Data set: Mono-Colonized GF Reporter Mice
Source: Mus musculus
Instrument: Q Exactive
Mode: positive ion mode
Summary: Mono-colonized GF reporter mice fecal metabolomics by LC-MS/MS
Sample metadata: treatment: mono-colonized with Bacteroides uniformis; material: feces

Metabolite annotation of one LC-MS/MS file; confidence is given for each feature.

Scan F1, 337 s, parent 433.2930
69.0703   33 <C5H9+>;
83.0857   21 <C6H11+>;
90.9767   20;
95.0856   19 <C7H11+>;
97.0650   18 <C6H9O+>;
109.1016   21 <C8H13+>;
119.0858   21 <C9H11+>;
123.0806   28;
345.2773   24 <C21H38NaO2+>;
433.2929   100 <precursor>
-> C24H42NaO5+; most likely C24H42O5 as [M+Na]+. No structure assigned.

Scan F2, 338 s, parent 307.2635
69.0703   24 <C5H9+>;
83.0857   31 <C6H11+>;
90.9767   65;
95.0856   31 <C7H11+>;
97.0650   24 <C6H9O+>;
97.1014   25 <C7H13+>;
107.0857   25 <C8H11+>;
109.1014   100 <C8H13+>;
121.1015   20;
123.1172   40 <C9H15+>
-> Ion formula C20H35O2+; adduct and structure open.

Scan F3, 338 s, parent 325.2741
69.0703   51 <C5H9+>;
83.0858   43 <C6H11+>;
95.0856   46 <C7H11+>;
97.0650   20 <C6H9O+>;
97.1013   28 <C7H13+>;
109.1014   100 <C8H13+>;
121.1015   24;
123.1171   62 <C9H15+>;
137.1329   19 <C10H17+>;
307.2633   47 <C20H35O2+>
-> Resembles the [M+H-H2O]+ spectrum of FA 16:1 (m/z 237.2213); the precursor differs by +C4H8O2. Ion formula C20H37O3+. The formula is firmer than the structure.

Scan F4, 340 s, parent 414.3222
69.0703   38 <C5H9+>;
83.0857   41 <C6H11+>;
95.0856   76 <C7H11+>;
107.0857   30 <C8H11+>;
109.1014   100 <C8H13+>;
113.0600   30 <C6H9O2+>;
119.0859   50 <C9H11+>;
121.1014   32;
123.0806   47;
123.1171   56 <C9H15+>
-> C23H44NO5+; most likely C23H40O5 as [M+NH4]+. No structure assigned.

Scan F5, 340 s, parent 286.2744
69.0703   53 <C5H9+>;
95.0856   33 <C7H11+>;
109.1014   100 <C8H13+>;
123.1171   79 <C9H15+>;
127.1121   29 <C8H15O+>;
137.1329   43 <C10H17+>;
149.1328   28 <C11H17+>;
191.1799   27 <C14H23+>;
233.2267   29 <C17H29+>;
269.2477   67 <C17H33O2+>
-> C17H36NO2+; most likely C17H32O2 as [M+NH4]+. No structure assigned.

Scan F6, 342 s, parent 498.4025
57.0704   30 <C4H9+>;
71.0859   28 <C5H11+>;
85.1014   22 <C6H13+>;
89.0599   100 <C4H9O2+>;
90.9767   21;
109.1015   23 <C8H13+>;
123.0807   16;
133.0863   54 <C6H13O3+>;
177.1129   16 <C8H17O4+>;
226.9519   19
-> C25H56NO8+; most likely C25H52O8 as [M+NH4]+. No structure assigned. Class: Organooxygen compounds.
Chance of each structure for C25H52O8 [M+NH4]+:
  CCCCCCCCCCCOCCOCCOCCOCCOCCOCCOCCO 0.47
  none of these 0.53

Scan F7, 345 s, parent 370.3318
69.0702   36 <C5H9+>;
83.0858   49 <C6H11+>;
95.0857   57 <C7H11+>;
107.0857   29 <C8H11+>;
109.1015   100 <C8H13+>;
121.1015   28;
123.1171   53 <C9H15+>;
137.1329   29 <C10H17+>;
149.1328   28 <C11H17+>;
151.1483   42 <C11H19+>
-> C22H44NO3+; most likely C22H40O3 as [M+NH4]+. No structure assigned.

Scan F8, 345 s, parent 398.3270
69.0702   36 <C5H9+>;
95.0857   48 <C7H11+>;
109.1014   100 <C8H13+>;
121.1015   40;
123.0806   30;
123.1171   38 <C9H15+>;
135.1172   30 <C10H15+>;
151.1486   29 <C11H19+>;
363.2898   53 <C23H39O3+>;
364.2930   26
-> Ion formula C23H44NO4+; adduct and structure open.

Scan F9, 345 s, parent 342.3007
69.0703   41 <C5H9+>;
76.0396   29;
81.0701   30 <C6H9+>;
83.0857   40 <C6H11+>;
95.0856   57 <C7H11+>;
109.1014   100 <C8H13+>;
121.1014   33;
123.1171   71 <C9H15+>;
137.1329   27 <C10H17+>;
149.1328   33 <C11H17+>
-> Ion formula C20H40NO3+; adduct and structure open.

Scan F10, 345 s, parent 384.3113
69.0703   42 <C5H9+>;
83.0857   30 <C6H11+>;
95.0856   52 <C7H11+>;
109.1014   100 <C8H13+>;
121.1014   48;
123.1171   48 <C9H15+>;
137.0965   33;
331.2637   78 <C22H35O2+>;
349.2735   54 <C22H37O3+>;
367.2844   31 <C22H39O4+>
-> Ion formula C22H42NO4+; adduct and structure open.

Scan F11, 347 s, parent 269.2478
69.0703   93 <C5H9+>;
83.0857   36 <C6H11+>;
95.0856   45 <C7H11+>;
109.1014   100 <C8H13+>;
111.1171   42 <C8H15+>;
121.1016   36;
123.1171   78 <C9H15+>;
127.1121   32 <C8H15O+>;
137.1329   32 <C10H17+>;
149.1328   44
-> C17H33O2+; most likely C17H32O2 as [M+H]+. No structure assigned.
Chance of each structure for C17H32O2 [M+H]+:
  CC(O)CC1C(C)(O)CCC2C(C)(C)CCCC21C 0.16
  none of these 0.84

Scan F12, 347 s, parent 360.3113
69.0703   41 <C5H9+>;
83.0857   31 <C6H11+>;
91.0543   60 <C7H7+>;
95.0856   48 <C7H11+>;
97.1013   28 <C7H13+>;
109.1015   100 <C8H13+>;
115.0756   26 <C6H11O2+>;
119.0859   74 <C9H11+>;
123.1172   50 <C9H15+>;
268.3001   33 <C18H38N+>
-> Ion formula C20H42NO4+; adduct and structure open.

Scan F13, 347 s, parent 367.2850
69.0702   71 <C5H9+>;
83.0858   58 <C6H11+>;
95.0856   55 <C7H11+>;
109.1014   100 <C8H13+>;
111.0443   50 <C6H7O2+>;
121.1014   55;
123.1171   82 <C9H15+>;
321.2795   45 <C21H37O2+>;
331.2634   50 <C22H35O2+>;
349.2741   54 <C22H37O3+>
-> Ion formula C22H39O4+; adduct and structure open. Possibly an in-source product of F10.

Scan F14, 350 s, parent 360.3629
58.0656   22 <C3H8N+>;
69.0702   4 <C5H9+>;
91.0543   53 <C7H7+>;
95.0856   5 <C7H11+>;
109.1015   9 <C8H13+>;
119.0859   6 <C9H11+>;
123.1172   5 <C9H15+>;
268.3001   26 <C18H38N+>;
269.3037   5;
360.3628   100 <precursor>
-> Cetalkonium, CCCCCCCCCCCCCCCC[N+](C)(C)Cc1ccccc1 or a close isomer (C25H46N, [M]+). Class: Benzene and substituted derivatives.
Chance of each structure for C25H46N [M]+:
  Cetalkonium, CCCCCCCCCCCCCCCC[N+](C)(C)Cc1ccccc1 0.91
  none of these 0.09

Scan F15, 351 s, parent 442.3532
69.0702   49 <C5H9+>;
83.0857   37 <C6H11+>;
90.9767   36;
95.0856   51 <C7H11+>;
97.1012   35 <C7H13+>;
109.1014   100 <C8H13+>;
121.1015   34;
123.1171   69 <C9H15+>;
137.0965   38;
151.1484   35 <C11H19+>
-> C25H48NO5+; most likely C25H44O5 as [M+NH4]+. No structure assigned.

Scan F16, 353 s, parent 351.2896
57.0704   51 <C4H9+>;
69.0703   95 <C5H9+>;
80.9480   60;
83.0857   51 <C6H11+>;
90.9767   54;
95.0856   67 <C7H11+>;
109.1014   100 <C8H13+>;
121.1014   54;
123.1170   65 <C9H15+>;
137.0966   61
-> Ion formula C22H39O3+; adduct and structure open.

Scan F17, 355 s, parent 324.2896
62.0605   100 <C2H8NO+>;
69.0703   22 <C5H9+>;
81.0700   14 <C6H9+>;
83.0857   13 <C6H11+>;
95.0856   31 <C7H11+>;
109.1013   32 <C8H13+>;
121.1014   13;
123.1170   20 <C9H15+>;
149.1328   13 <C11H17+>;
307.2632   21 <C20H35O2+>
-> Level 3: NAE 18:2 | C20H37NO2 | [M+H]+. Double-bond position and branching are not determined.

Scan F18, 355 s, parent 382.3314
69.0703   33 <C5H9+>;
83.0856   38 <C6H11+>;
95.0856   63 <C7H11+>;
109.1014   100 <C8H13+>;
121.1015   32;
123.0807   83;
123.1171   83 <C9H15+>;
137.1328   43 <C10H17+>;
149.1326   40 <C11H17+>;
151.1485   40 <C11H19+>
-> C23H44NO3+; most likely C23H40O3 as [M+NH4]+. No structure assigned.

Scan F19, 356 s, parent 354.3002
69.0702   31 <C5H9+>;
95.0857   46 <C7H11+>;
109.1014   82 <C8H13+>;
121.1015   32;
123.1171   43 <C9H15+>;
135.1172   29 <C10H15+>;
151.1484   32 <C11H19+>;
191.1800   44 <C14H23+>;
337.2739   100 <C21H37O3+>;
338.2769   24
-> Ion formula C21H40NO3+; adduct and structure open.

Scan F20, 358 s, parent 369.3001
57.0704   35 <C4H9+>;
69.0702   65 <C5H9+>;
83.0857   50 <C6H11+>;
95.0857   48 <C7H11+>;
97.1012   35 <C7H13+>;
109.1014   100 <C8H13+>;
121.1014   43;
123.1171   81 <C9H15+>;
155.1068   33 <C9H15O2+>;
305.2838   31
-> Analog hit: FA 18:2 | [M+H]+ | delta +88.0524 | +C4H8O2. So [M+H]+ of C22H40O4. The link is tentative.

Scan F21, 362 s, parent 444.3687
69.0703   52 <C5H9+>;
81.0701   26 <C6H9+>;
83.0857   43 <C6H11+>;
90.9767   26;
95.0857   59 <C7H11+>;
97.1013   27 <C7H13+>;
109.1015   100 <C8H13+>;
123.0807   26;
123.1172   85 <C9H15+>;
363.3266   26 <C24H43O2+>
-> C25H50NO5+; most likely C25H46O5 as [M+NH4]+. No structure assigned.

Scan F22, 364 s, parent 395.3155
69.0703   28 <C5H9+>;
81.0701   16 <C6H9+>;
83.0858   37 <C6H11+>;
95.0857   38 <C7H11+>;
97.1013   23 <C7H13+>;
107.0857   23 <C8H11+>;
109.1014   100 <C8H13+>;
121.1015   23;
123.1172   50 <C9H15+>;
137.0967   18
-> Ion formula C24H43O4+; adduct and structure open.

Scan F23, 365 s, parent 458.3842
69.0703   57 <C5H9+>;
81.0700   27 <C6H9+>;
83.0857   55 <C6H11+>;
95.0857   56 <C7H11+>;
97.1013   29 <C7H13+>;
109.1014   100 <C8H13+>;
119.0858   54 <C9H11+>;
121.1015   27;
123.0807   42;
123.1171   53 <C9H15+>
-> Best ion formula, uncertain: C26H52NO5+.

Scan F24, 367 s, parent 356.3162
69.0702   29 <C5H9+>;
95.0856   33 <C7H11+>;
109.1014   96 <C8H13+>;
123.1171   46 <C9H15+>;
149.1327   29 <C11H17+>;
151.1484   56 <C11H19+>;
303.2685   24 <C21H35O+>;
321.2791   100 <C21H37O2+>;
322.2823   24;
339.2897   41 <C21H39O3+>
-> C21H42NO3+; most likely C21H38O3 as [M+NH4]+. No structure assigned.

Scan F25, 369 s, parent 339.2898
69.0703   47 <C5H9+>;
81.0701   27 <C6H9+>;
83.0856   28 <C6H11+>;
95.0856   43 <C7H11+>;
109.1015   100 <C8H13+>;
121.1016   27;
123.1171   64 <C9H15+>;
149.1329   32 <C11H17+>;
151.1484   42 <C11H19+>;
321.2792   41
-> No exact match. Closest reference: MG 16:1 ([M+H-H2O]+ 311.2581), shifted by +28.0313 (+C2H4). Ion formula C21H39O3+. The scaffold is a hypothesis. Co-elutes with F24, which gives this ion as a fragment: possibly formed in the source.

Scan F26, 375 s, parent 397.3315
69.0703   22 <C5H9+>;
81.0701   14 <C6H9+>;
83.0857   21 <C6H11+>;
95.0856   46 <C7H11+>;
97.1013   18 <C7H13+>;
109.1014   100 <C8H13+>;
121.1015   11;
123.1171   34 <C9H15+>;
137.1330   15 <C10H17+>;
151.1484   33 <C11H19+>
-> Level 3: related to FA 22:1, with +C2H2O2 (+58.0055 Da). Likely C24H44O4, observed as [M+H]+. The formula is firmer than the structure.

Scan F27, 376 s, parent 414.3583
69.0703   18 <C5H9+>;
83.0857   19 <C6H11+>;
95.0856   36 <C7H11+>;
97.1014   18 <C7H13+>;
109.1014   100 <C8H13+>;
119.0858   16 <C9H11+>;
123.1171   39 <C9H15+>;
137.1330   19 <C10H17+>;
151.1484   39 <C11H19+>;
379.3213   14 <C24H43O3+>
-> Ion formula C24H48NO4+; adduct and structure open.

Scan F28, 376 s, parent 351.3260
69.0702   21 <C5H9+>;
80.9480   14;
81.0701   19 <C6H9+>;
83.0857   20 <C6H11+>;
85.0650   12 <C5H9O+>;
95.0856   44 <C7H11+>;
109.1014   100 <C8H13+>;
123.1171   36 <C9H15+>;
149.1327   12 <C11H17+>;
151.1484   28 <C11H19+>
-> C23H43O2+; most likely C23H42O2 as [M+H]+. No structure assigned.

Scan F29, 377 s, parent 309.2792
69.0702   29 <C5H9+>;
81.0701   27 <C6H9+>;
85.0650   38 <C5H9O+>;
90.9768   24;
95.0856   45 <C7H11+>;
109.1014   100 <C8H13+>;
111.0807   34 <C7H11O+>;
123.1171   33 <C9H15+>;
149.1328   24 <C11H17+>;
151.1483   24 <C11H19+>
-> Ion formula C20H37O2+; adduct and structure open.

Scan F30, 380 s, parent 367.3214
69.0703   50 <C5H9+>;
81.0702   21 <C6H9+>;
83.0857   42 <C6H11+>;
95.0856   45 <C7H11+>;
97.1015   21 <C7H13+>;
109.1014   100 <C8H13+>;
121.1018   23;
123.1171   49 <C9H15+>;
151.1485   36 <C11H19+>;
349.3106   32 <C23H41O2+>
-> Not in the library, but it fragments like FA 22:1 offset by +27.9949 = +CO. That gives C23H42O3 ([M+H]+). The formula is firmer than the structure.

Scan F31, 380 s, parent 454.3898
69.0702   27 <C5H9+>;
83.0857   29 <C6H11+>;
95.0857   63 <C7H11+>;
109.1014   100 <C8H13+>;
123.0807   28;
123.1171   46 <C9H15+>;
135.1173   20 <C10H15+>;
137.0965   20;
149.1328   20 <C11H17+>;
151.1483   20 <C11H19+>
-> C27H52NO4+; most likely C27H48O4 as [M+NH4]+. No structure assigned.

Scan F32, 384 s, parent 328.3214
69.0703   75 <C5H9+>;
83.0857   43 <C6H11+>;
95.0856   60 <C7H11+>;
97.1013   42 <C7H13+>;
109.1014   100 <C8H13+>;
111.1171   42 <C8H15+>;
123.1171   55 <C9H15+>;
149.1328   35 <C11H17+>;
151.1484   63 <C11H19+>;
311.2947   73 <C20H39O2+>
-> C20H42NO2+; most likely C20H38O2 as [M+NH4]+. No structure assigned.

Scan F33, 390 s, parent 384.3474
69.0703   45 <C5H9+>;
83.0857   48 <C6H11+>;
95.0856   47 <C7H11+>;
97.1013   22 <C7H13+>;
109.1014   100 <C8H13+>;
123.1170   64 <C9H15+>;
137.1329   33 <C10H17+>;
149.1326   27 <C11H17+>;
151.1485   25 <C11H19+>;
349.3101   22 <C23H41O2+>
-> C23H46NO3+; most likely C23H42O3 as [M+NH4]+. No structure assigned.

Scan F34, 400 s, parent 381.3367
69.0703   44 <C5H9+>;
81.0701   23 <C6H9+>;
83.0858   30 <C6H11+>;
95.0856   48 <C7H11+>;
97.1014   27 <C7H13+>;
109.1014   100 <C8H13+>;
123.1171   46 <C9H15+>;
137.0966   29;
151.1484   35 <C11H19+>;
363.3262   52 <C24H43O2+>
-> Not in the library, but it fragments like FA 22:1 offset by +42.0106 = +C2H2O. Formula C24H44O3, [M+H]+. The link is tentative.

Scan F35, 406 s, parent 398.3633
69.0703   40 <C5H9+>;
83.0857   30 <C6H11+>;
95.0857   39 <C7H11+>;
97.1013   29 <C7H13+>;
109.1014   100 <C8H13+>;
123.1171   57 <C9H15+>;
137.1330   22 <C10H17+>;
151.1485   46 <C11H19+>;
363.3262   75 <C24H43O2+>;
381.3359   33 <C24H45O3+>
-> C24H48NO3+; most likely C24H44O3 as [M+NH4]+. No structure assigned.

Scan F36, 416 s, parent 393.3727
69.0703   30 <C5H9+>;
81.0701   21 <C6H9+>;
83.0857   16 <C6H11+>;
95.0856   41 <C7H11+>;
97.1012   17 <C7H13+>;
109.1014   100 <C8H13+>;
123.1171   46 <C9H15+>;
137.1330   26 <C10H17+>;
151.1484   33 <C11H19+>;
195.1233   22
-> Ion formula C26H49O2+; adduct and structure open.

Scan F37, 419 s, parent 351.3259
69.0702   29 <C5H9+>;
81.0700   23 <C6H9+>;
83.0857   25 <C6H11+>;
85.0649   37 <C5H9O+>;
95.0856   52 <C7H11+>;
97.1013   18 <C7H13+>;
109.1014   100 <C8H13+>;
123.1171   39 <C9H15+>;
137.1329   20 <C10H17+>;
151.1483   31 <C11H19+>
-> C23H43O2+; most likely C23H42O2 as [M+H]+. No structure assigned.

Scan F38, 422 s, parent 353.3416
69.0703   100 <C5H9+>;
83.0857   42 <C6H11+>;
90.9766   44;
95.0856   42 <C7H11+>;
97.1013   49 <C7H13+>;
109.1014   82 <C8H13+>;
111.1170   35 <C8H15+>;
123.1171   59 <C9H15+>;
137.1329   34 <C10H17+>;
151.1486   35 <C11H19+>
-> Ion formula C23H45O2+; adduct and structure open.
